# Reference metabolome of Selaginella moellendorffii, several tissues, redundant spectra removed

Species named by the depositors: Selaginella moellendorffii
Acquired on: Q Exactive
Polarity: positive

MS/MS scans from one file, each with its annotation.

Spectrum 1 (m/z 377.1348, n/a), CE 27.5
> 144.0810:100% <C10H10N+>
> 273.1234:16% <C15H17N2O3+>
> 143.1181:13% <C7H15N2O+>
> 377.1372:7% <precursor>
> 114.0916:6% <C6H12NO+>
> 291.1339:6% <C15H19N2O4+ (loss of C3H2O3)>
> 84.0815:5% <C5H10N+>
> 130.0501:5% <C5H8NO3+>
-> Likely formula C18H20N2O7 ([M+H]+, ion C18H21N2O7+).
Possible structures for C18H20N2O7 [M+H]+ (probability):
- 10% O=C(O)CC(=O)OC(CCC(=O)NCCc1c[nH]c2ccccc12)C(=O)O (in silico)
- 90% other

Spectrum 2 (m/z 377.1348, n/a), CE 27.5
> 144.0810:100% <C10H10N+>
> 273.1234:16% <C15H17N2O3+>
> 377.1346:6% <precursor>
> 291.1344:6% <C15H19N2O4+ (loss of C3H2O3)>
> 130.0501:5% <C5H8NO3+>
-> Likely formula C18H20N2O7 ([M+H]+, ion C18H21N2O7+).
Possible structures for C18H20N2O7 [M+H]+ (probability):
- 10% O=C(O)CC(=O)OC(CCC(=O)NCCc1c[nH]c2ccccc12)C(=O)O (in silico)
- 90% other

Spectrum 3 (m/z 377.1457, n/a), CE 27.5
> 377.1455:100% <precursor>
> 243.0877:83%
> 172.0870:12% <C10H10N3+>
> 69.0344:12% <C4H5O+>
> 216.0769:9% <C11H10N3O2+>
> 57.0345:7% <C3H5O+>
> 99.0447:6% <C5H7O2+>
> 200.0818:5% <C11H10N3O+>
> 81.0343:4% <C5H5O+>
> 71.0501:3% <C4H7O+>
-> Putatively Riboflavin (C17H20N4O6, [M+H]+): C(O)C(O)C(O)C(O)Cn1c2nc(=O)[nH]c(=O)c-2nc2cc(C)c(C)cc21. (Organoheterocyclic compounds > Pteridines and derivatives)

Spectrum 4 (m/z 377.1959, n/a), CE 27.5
> 135.0806:100% <C9H11O+>
> 209.1172:66% <C12H17O3+ (*C(C)(C)c1ccc(OCC(O)CO)cc1)>
> 362.1679:9%
> 107.0496:8% <C7H7O+>
> 144.0809:7%
> 214.0941:4%
-> Bisphenol A bis(2,3-dihydroxypropyl) ether, C21H28O6, [M+H]+, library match (level 2). SMILES CC(C)(c1ccc(OCC(O)CO)cc1)c1ccc(OCC(O)CO)cc1. Class: Benzene and substituted derivatives.

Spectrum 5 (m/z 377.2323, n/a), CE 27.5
> 177.0548:100% <C10H9O3+>
> 145.0286:43% <C9H5O2+>
> 117.0338:4% <C8H5O+>
-> Ion formula C22H33O5+; adduct and structure open.

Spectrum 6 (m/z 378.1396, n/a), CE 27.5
> 199.0602:100% <C9H11O5+>
> 140.0468:92% <C7H8O3+•>
> 155.0703:61% <C8H11O3+>
> 123.0443:21% <C7H7O2+>
> 85.0290:17% <C4H5O2+>
> 181.0496:14% <C9H9O4+>
> 95.0498:13% <C6H7O+>
> 180.0867:12% <C6H14NO5+>
> 360.1639:9%
> 70.0660:9%
> 88.1127:6%
> 97.0290:6% <C5H5O2+>
> 127.0392:5% <C6H7O3+>
> 145.0498:4% <C6H9O4+>
-> Ion formula C15H24NO10+; adduct and structure open. Class: Tannins.

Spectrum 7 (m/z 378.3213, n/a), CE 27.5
> 378.3213:100% <precursor>
> 286.2740:62% <C17H36NO2+ (loss of C3H8O3)>
> 132.1020:25% <C6H14NO2+>
> 58.0661:6% <C3H8N+>
> 118.0863:4% <C5H12NO2+>
> 86.0607:3% <C4H8NO+>
> 72.0816:3% <C4H10N+>
-> Ion formula C20H44NO5+; adduct and structure open.

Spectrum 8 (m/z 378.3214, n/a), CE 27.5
> 378.3213:100% <precursor>
> 286.2740:68% <C17H36NO2+ (loss of C3H8O3)>
> 132.1021:24% <C6H14NO2+>
> 58.0661:5% <C3H8N+>
> 118.0864:4% <C5H12NO2+>
> 148.0965:3% <C6H14NO3+>
> 86.0607:3% <C4H8NO+>
> 72.0813:3% <C4H10N+>
-> Ion formula C20H44NO5+; adduct and structure open.

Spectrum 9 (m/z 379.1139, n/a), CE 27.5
> 379.1136:100% <precursor>
> 229.0972:30% <C13H13N2O2+>
> 257.0922:21% <C14H13N2O3+>
> 181.0497:18% <C9H9O4+>
> 207.0653:17% <C11H11O4+>
> 315.0978:16% <C16H15N2O5+ (loss of CH2O2 + H2O)>
> 361.1013:15%
> 297.0875:11% <C16H13N2O4+ (loss of CH6O4)>
> 254.0812:9% <C15H12NO3+>
> 179.0704:7% <C10H11O3+>
> 213.0896:6%
> 333.1074:6%
> 269.0928:6% <C15H13N2O3+>
> 275.1027:5% <C14H15N2O4+>
> 333.1354:5%
> 259.0710:4% <C13H11N2O4+>
> 72.0817:4% <C4H10N+>
> 253.0980:4% <C15H13N2O2+>
> 285.0876:4% <C15H13N2O4+ (loss of C2H6O4)>
> 303.0987:3% <C15H15N2O5+ (loss of C2H4O3)>
> 201.1027:3% <C12H13N2O+>
> 178.0505:3% <C9H8NO3+>
> 227.0811:3% <C13H11N2O2+>
> 177.0546:3% <C10H9O3+>
> 167.0701:3% <C9H11O3+>
> 195.0803:2% <C14H11O+>
> 255.0765:2% <C14H11N2O3+>
> 343.0920:2% <C17H15N2O6+ (loss of 2 H2O)>
> 361.2115:2%
> 281.0925:2% <C16H13N2O3+ (loss of CH6O5)>
> 274.0944:2%
> 230.0810:2% <C13H12NO3+>
> 301.1058:2%
> 70.0659:2% <C4H8N+>
> 187.0503:2% <C10H7N2O2+>
> 299.1031:2% <C16H15N2O4+ (loss of CH4O4)>
-> Ion formula probably C17H19N2O8+.

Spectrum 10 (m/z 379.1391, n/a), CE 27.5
> 167.0704:100% <C9H11O3+>
> 151.0392:8% <C8H7O3+>
-> Ion formula C19H23O8+; adduct and structure open.

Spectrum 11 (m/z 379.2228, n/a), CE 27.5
> 179.0703:100% <C10H11O3+>
> 291.1226:72% <C16H19O5+ (loss of C4H12N2)>
> 379.2226:41% <precursor>
> 235.1327:18% <C14H19O3+>
> 221.1169:12% <C13H17O3+>
> 193.0859:11% <C11H13O3+>
> 249.1116:10%
> 263.1273:9%
> 217.1223:8% <C14H17O2+>
> 144.0811:8% <C10H10N+>
> 161.0600:7% <C10H9O2+>
> 175.0756:7% <C11H11O2+>
> 207.0652:6% <C11H11O4+>
> 72.0817:5% <C4H10N+>
> 263.0699:4%
-> Formula only (level 4): C20H30N2O5, [M+H]+.

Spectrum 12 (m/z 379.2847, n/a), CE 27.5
> 347.2581:100% <C22H35O3+ (loss of CH4O)>
> 379.2846:78% <precursor>
> 135.0808:30% <C9H11O+>
> 107.0860:24% <C8H11+>
> 177.1274:23% <C12H17O+>
> 81.0708:22% <C6H9+>
> 93.0705:20% <C7H9+>
> 69.0707:19% <C5H9+>
> 165.0912:19% <C10H13O2+>
> 95.0861:14% <C7H11+>
> 67.0551:13% <C5H7+>
> 121.1014:13% <C9H13+>
> 149.1326:11% <C11H17+>
> 209.1540:11% <C13H21O2+>
> 123.0806:9% <C8H11O+>
> 147.1167:8% <C11H15+>
> 181.1587:8% <C12H21O+>
> 57.0707:7% <C4H9+>
> 135.1171:7% <C10H15+>
> 139.0754:7% <C8H11O2+>
> 91.0548:7% <C7H7+>
> 119.0856:6% <C9H11+>
> 201.1489:6% <C11H21O3+>
> 109.1015:6% <C8H13+>
> 55.0551:6% <C4H7+>
> 101.0964:6% <C6H13O+>
> 105.0703:6% <C8H9+>
> 191.1430:5% <C13H19O+>
> 71.0499:5% <C4H7O+>
> 79.0548:5% <C6H7+>
> 149.0960:5% <C10H13O+>
> 85.0655:5% <C5H9O+>
-> Ion formula C23H39O4+; adduct and structure open.

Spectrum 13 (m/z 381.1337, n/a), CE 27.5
> 381.1334:100% <precursor>
> 351.0862:21% <C20H15O6+ (loss of C2H6)>
> 306.0888:16% <C19H14O4+•>
> 366.1105:14% <C21H18O6+•>
> 335.0913:14% <C20H15O5+ (loss of C2H6O)>
> 321.1116:9% <C20H17O4+ (loss of C2H4O2)>
> 260.0834:8% <C18H12O2+•>
> 305.0804:7% <C19H13O4+ (loss of C3H8O2)>
> 349.1069:6% <C21H17O5+ (loss of CH4O)>
> 291.0678:6%
> 288.0779:5% <C19H12O3+•>
> 323.0907:5%
> 289.0867:4% <C19H13O3+ (loss of C3H8O3)>
> 261.0912:4% <C18H13O2+>
> 334.0839:4% <C20H14O5+•>
> 307.0969:4% <C19H15O4+ (loss of C3H6O2)>
> 277.0866:3% <C18H13O3+>
> 263.0707:3% <C17H11O3+>
> 320.1059:3% <C20H16O4+•>
> 278.0934:3% <C18H14O3+•>
> 295.0969:2% <C18H15O4+ (loss of C4H6O2)>
> 350.1158:2% <C21H18O5+•>
> 333.0752:2% <C20H13O5+ (loss of C2H8O)>
> 248.0824:1%
> 291.0983:1%
> 338.1166:1%
> 348.0977:1%
> 353.1388:1% <C21H21O5+ (loss of CO)>
> 232.0891:1%
> 275.0709:1% <C18H11O3+>
> 319.0614:1% <C19H11O5+ (loss of C3H10O)>
-> Ion formula C22H21O6+; adduct and structure open.

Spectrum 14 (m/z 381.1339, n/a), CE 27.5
> 381.1334:100% <precursor>
> 351.0865:21% <C20H15O6+ (loss of C2H6)>
> 306.0882:16% <C19H14O4+•>
> 366.1097:16% <C21H18O6+•>
> 321.1118:10% <C20H17O4+ (loss of C2H4O2)>
> 335.0921:10% <C20H15O5+ (loss of C2H6O)>
> 323.0910:6% <C19H15O5+ (loss of C3H6O)>
> 260.0841:6% <C18H12O2+•>
> 334.0826:6%
> 291.0652:5% <C18H11O4+ (loss of C4H10O2)>
> 349.1078:5% <C21H17O5+ (loss of CH4O)>
> 305.0817:5% <C19H13O4+ (loss of C3H8O2)>
> 278.0942:4% <C18H14O3+•>
> 288.0777:4% <C19H12O3+•>
> 320.1042:4% <C20H16O4+•>
> 277.0864:3% <C18H13O3+>
> 289.0862:3% <C19H13O3+ (loss of C3H8O3)>
> 307.0966:2% <C19H15O4+ (loss of C3H6O2)>
> 333.0747:2%
> 350.1154:2%
> 263.0709:2% <C17H11O3+>
> 275.0704:2% <C18H11O3+>
> 319.0595:2%
> 351.1255:1%
> 261.0909:1% <C18H13O2+>
> 232.0880:1%
> 316.0740:1%
> 348.0992:1%
> 247.0755:1% <C17H11O2+>
-> Ion formula C22H21O6+; adduct and structure open.

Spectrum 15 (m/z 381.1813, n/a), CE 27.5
> 131.0493:100% <C9H7O+>
> 105.0704:29% <C8H9+>
> 233.1287:24% <C13H17N2O2+>
> 122.0968:23% <C8H12N+>
> 205.1338:18% <C12H17N2O+>
> 103.0548:17% <C8H7+>
> 381.1818:16% <precursor>
> 188.1072:12% <C12H14NO+>
> 84.0452:7% <C4H6NO+>
> 187.1233:6% <C12H15N2+>
> 234.1123:4% <C13H16NO3+>
-> Likely formula C22H24N2O4 ([M+H]+, ion C22H25N2O4+).
Possible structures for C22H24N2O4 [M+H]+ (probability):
- 21% O=C(C=Cc1ccccc1)NC(CCC(=O)NCCc1ccccc1)C(=O)O (in silico)
- 79% other

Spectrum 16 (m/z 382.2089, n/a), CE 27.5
> 156.0769:100% <C6H10N3O2+>
> 110.0717:92% <C5H8N3+>
> 382.2073:73% <precursor>
> 86.0971:67% <C5H12N+>
> 95.0610:15% <C5H7N2+>
> 279.1708:8% <C15H23N2O3+>
> 120.0811:8% <C8H10N+>
> 338.2439:8%
> 269.1610:6% <C12H21N4O3+>
> 207.1133:5% <C11H15N2O2+>
-> Likely formula C17H27N5O5 ([M+H]+, ion C17H28N5O5+).

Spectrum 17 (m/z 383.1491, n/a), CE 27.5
> 137.0599:100% <C8H9O2+>
> 291.1016:76% <C19H15O3+ (loss of C3H8O3)>
> 161.0599:46% <C10H9O2+>
> 323.1283:41% <C20H19O4+ (loss of C2H4O2)>
> 199.0757:25% <C13H11O2+>
> 231.0803:24% <C17H11O+>
> 259.0757:24%
> 263.1061:17%
> 255.1792:17%
> 260.0836:16% <C18H12O2+•>
> 248.0842:15% <C17H12O2+•>
> 276.0788:12% <C18H12O3+•>
> 203.0855:12% <C16H11+>
> 232.0889:10%
> 383.1482:10% <precursor>
> 254.1753:9%
> 105.0704:9% <C8H9+>
> 70.0659:9%
> 109.1014:9% <C8H13+>
> 133.0650:8% <C9H9O+>
> 277.0862:8% <C18H13O3+>
> 67.0550:7% <C5H7+>
> 81.0706:7% <C6H9+>
-> Ion formula C22H23O6+; adduct and structure open.

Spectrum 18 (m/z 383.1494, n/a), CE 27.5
> 383.1489:100% <precursor>
> 323.1274:41% <C20H19O4+ (loss of C2H4O2)>
> 291.1025:28% <C19H15O3+ (loss of C3H8O3)>
> 276.0782:18% <C18H12O3+•>
> 263.1053:17%
> 353.0998:17%
> 293.0829:16%
> 248.0827:13% <C17H12O2+•>
> 231.0803:12% <C17H11O+>
> 351.1248:10%
> 307.0970:10% <C19H15O4+ (loss of C3H8O2)>
> 290.0936:6% <C19H14O3+•>
> 203.0855:6% <C16H11+>
> 277.0870:5% <C18H13O3+>
> 308.1045:5% <C19H16O4+•>
> 368.1250:5% <C21H20O6+•>
> 337.1067:5% <C20H17O5+ (loss of C2H6O)>
> 137.0599:5% <C8H9O2+>
> 259.0755:5%
> 319.0970:4% <C20H15O4+ (loss of C2H8O2)>
> 170.0972:4%
> 336.1009:4% <C20H16O5+•>
> 262.0992:4%
> 81.0705:4% <C6H9+>
> 279.1012:4% <C18H15O3+>
> 365.2351:4%
> 245.0978:4%
> 79.0549:4% <C6H7+>
> 321.0758:3% <C19H13O5+ (loss of C3H10O)>
> 107.0856:3% <C8H11+>
> 247.0754:3% <C17H11O2+>
> 233.0977:3%
> 229.0868:3% <C14H13O3+>
> 189.8273:3%
> 144.0808:2%
> 73.8877:2%
-> Ion formula C22H23O6+; adduct and structure open.
